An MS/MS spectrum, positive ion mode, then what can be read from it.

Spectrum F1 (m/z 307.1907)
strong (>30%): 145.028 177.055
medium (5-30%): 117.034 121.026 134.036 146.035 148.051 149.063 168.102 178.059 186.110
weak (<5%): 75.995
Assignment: Assigned ions: 177.055 C10H9O3+, 145.028 C9H5O2+, 117.034 C8H5O+. Ion C18H27O4+, likely [M+H]+ of C18H26O4; structure open. Likely class: Cinnamic acids and derivatives. Retention 0.6 min.
Ranked candidates for C18H26O4 [M+H]+: octyl (E)-3-(4-hydroxy-3-methoxyphenyl)prop-2-enoate, CCCCCCCCOC(=O)C=Cc1ccc(O)c(OC)c1, p=7%; 2-ethylhexyl (E)-3-(4-hydroxy-3-methoxyphenyl)prop-2-enoate, CCCCC(CC)COC(=O)C=Cc1ccc(O)c(OC)c1, p=4%; none of these, p=89%

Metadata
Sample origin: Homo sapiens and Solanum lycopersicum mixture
Acquired on: maXis
Extract: 70/30 methanol/water, SPE Oasis HLB
Serum percent: 25
Material: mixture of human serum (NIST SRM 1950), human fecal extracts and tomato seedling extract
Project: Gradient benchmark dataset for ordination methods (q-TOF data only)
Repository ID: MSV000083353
